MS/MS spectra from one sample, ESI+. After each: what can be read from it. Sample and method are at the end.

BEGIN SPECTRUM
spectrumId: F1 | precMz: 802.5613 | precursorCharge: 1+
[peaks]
79.0548 <6> [C6H7+]
81.0704 <4> [C6H9+]
91.0547 <9> [C7H7+]
93.0701 <7> [C7H9+]
95.0859 <5> [C7H11+]
100.1126 <15> [C6H14N+]
104.1075 <16>
105.0701 <5> [C8H9+]
119.0855 <4> [C9H11+]
131.0857 <4> [C10H11+]
144.1020 <11> [C7H14NO2+]
162.1125 <4> [C7H16NO3+]
184.0732 <16>
219.1742 <39> [C15H23O+]
220.1777 <19>
492.3322 <6> [C28H46NO6+]
546.3762 <6>
802.5600 <100> [C50H76NO7+ (precursor)]
END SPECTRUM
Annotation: [M+H]+ of DGTS 40:11, C50H75NO7 (rule-based lipid annotation). Elutes at 11.9 min.

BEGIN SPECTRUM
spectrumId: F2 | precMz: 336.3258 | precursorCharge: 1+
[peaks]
81.0705 <90> [C6H9+]
83.0861 <57> [C6H11+]
93.0703 <21> [C7H9+]
95.0860 <100> [C7H11+]
97.1017 <56> [C7H13+]
107.0861 <21> [C8H11+]
109.1015 <63> [C8H13+]
114.0915 <17> [C6H12NO+]
121.1013 <31> [C9H13+]
123.1170 <26> [C9H15+]
133.1013 <26> [C10H13+]
135.1171 <26> [C10H15+]
147.1167 <20> [C11H15+]
149.1326 <17> [C11H17+]
161.1326 <20> [C12H17+]
301.2890 <45> [C22H37+ (H2O + NH3 lost)]
319.2999 <76> [C22H39O+ (NH3 lost)]
336.3263 <47> [C22H42NO+ (precursor)]
END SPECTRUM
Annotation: Ion C22H42NO+, likely [M+H]+ of C22H41NO; structure open. Elutes at 11.9 min.

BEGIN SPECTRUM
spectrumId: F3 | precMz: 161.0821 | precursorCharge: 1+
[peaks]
79.0297 <16> [C4H3N2+ (C4H6N2 lost)]
93.0453 <17> [C5H5N2+ (C3H4N2 lost)]
107.0609 <3>
120.0559 <100> [C6H6N3+ (C2H3N lost)]
121.0638 <59> [C6H7N3+•]
134.0718 <12> [C7H8N3+ (HCN lost)]
138.0663 <22>
161.0823 <76> [C8H9N4+ (precursor)]
END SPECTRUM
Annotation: Ion formula C8H9N4+; adduct and structure open. Elutes at 11.9 min.

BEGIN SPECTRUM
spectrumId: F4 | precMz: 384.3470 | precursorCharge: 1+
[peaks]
81.0705 <26> [C6H9+]
83.0862 <30> [C6H11+]
95.0860 <26> [C7H11+]
97.1016 <33> [C7H13+]
100.0761 <10> [C5H10NO+]
107.0860 <12> [C8H11+]
109.1015 <18> [C8H13+]
111.1172 <10> [C8H15+]
114.0915 <8> [C6H12NO+]
121.1016 <13> [C9H13+]
123.1170 <14> [C9H15+]
128.1072 <9> [C7H14NO+]
135.1172 <17> [C10H15+]
149.1329 <14> [C11H17+]
163.1483 <9> [C12H19+]
303.3040 <22>
321.3160 <32> [C22H41O+ (CH5NO2 lost)]
338.3418 <100> [C22H44NO+ (CH2O2 lost)]
END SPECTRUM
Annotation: Ion C23H46NO3+, likely [M+H]+ of C23H45NO3; structure open. Elutes at 11.9 min.
Structure candidates for C23H45NO3 [M+H]+, most likely first: 23-amino-23-oxotricosanoic acid, NC(=O)CCCCCCCCCCCCCCCCCCCCCC(=O)O (14%); not listed (86%)

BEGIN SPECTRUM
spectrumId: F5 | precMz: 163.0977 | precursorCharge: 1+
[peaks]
81.0453 <28> [C4H5N2+ (C4H6N2 lost)]
82.0532 <23>
95.0608 <12> [C5H7N2+ (C3H4N2 lost)]
97.0765 <11> [C5H9N2+ (C3H2N2 lost)]
120.0559 <2>
121.0762 <4> [C7H9N2+ (CH2N2 lost)]
122.0716 <100> [C6H8N3+ (C2H3N lost)]
123.0793 <24> [C6H9N3+•]
136.0870 <43> [C7H10N3+ (HCN lost)]
140.0819 <16>
146.0715 <3>
163.0979 <93> [C8H11N4+ (precursor)]
END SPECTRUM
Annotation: Ion formula C8H11N4+; adduct and structure open. Elutes at 12.0 min.

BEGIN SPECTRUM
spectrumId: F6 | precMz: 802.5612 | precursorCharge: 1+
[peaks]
79.0549 <11> [C6H7+]
81.0705 <5> [C6H9+]
86.0969 <5>
91.0548 <13> [C7H7+]
93.0705 <8> [C7H9+]
100.1126 <19> [C6H14N+]
104.1075 <29>
105.0703 <5> [C8H9+]
117.0704 <6> [C9H9+]
144.1021 <9> [C7H14NO2+]
162.1125 <7> [C7H16NO3+]
184.0735 <12>
219.1743 <51> [C15H23O+]
220.1777 <22>
492.3323 <8> [C28H46NO6+]
528.3680 <4>
546.3777 <7>
802.5603 <100> [C50H76NO7+ (precursor)]
END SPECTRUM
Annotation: Level 3: DGTS 40:11 | C50H75NO7 | [M+H]+. Elutes at 12.0 min.

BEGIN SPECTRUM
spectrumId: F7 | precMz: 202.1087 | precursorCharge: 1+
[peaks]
79.0298 <8> [C4H3N2+]
93.0452 <7> [C5H5N2+]
119.0605 <2>
120.0559 <25> [C6H6N3+ (C4H6N2 lost)]
121.0638 <6>
134.0714 <6> [C7H8N3+ (C3H4N2 lost)]
136.0870 <2>
138.0663 <4>
161.0822 <100> [C8H9N4+ (C2H3N lost)]
162.0901 <4>
175.0977 <5> [C9H11N4+ (HCN lost)]
179.0927 <18>
202.1088 <35> [C10H12N5+ (precursor)]
END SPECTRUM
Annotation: Ion formula C10H12N5+; adduct and structure open. Elutes at 12.0 min.

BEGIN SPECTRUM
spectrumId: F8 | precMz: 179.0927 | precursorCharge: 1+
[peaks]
81.0452 <5> [C4H5N2+ (C4H6N2O lost)]
95.0609 <26> [C5H7N2+ (C3H4N2O lost)]
96.0562 <6> [C4H6N3+ (C4H5NO lost)]
97.0398 <4> [C4H5N2O+ (C4H6N2 lost)]
97.0765 <6> [C5H9N2+ (C3H2N2O lost)]
110.0717 <6> [C5H8N3+ (C3H3NO lost)]
111.0919 <3>
120.0559 <6> [C6H6N3+ (C2H5NO lost)]
121.0761 <4>
122.0714 <4>
136.0870 <7> [C7H10N3+ (HNCO lost)]
137.0822 <100> [C6H9N4+ (C2H2O lost)]
137.1072 <3>
138.0664 <10> [C6H8N3O+ (C2H3N lost)]
138.1025 <13>
161.0824 <5> [C8H9N4+ (H2O lost)]
162.1026 <8>
179.0934 <20> [C8H11N4O+ (precursor)]
END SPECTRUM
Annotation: Ion formula C8H11N4O+; adduct and structure open. Elutes at 12.0 min.

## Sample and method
MS platform: Q Exactive
Sample: run type: blank
Project: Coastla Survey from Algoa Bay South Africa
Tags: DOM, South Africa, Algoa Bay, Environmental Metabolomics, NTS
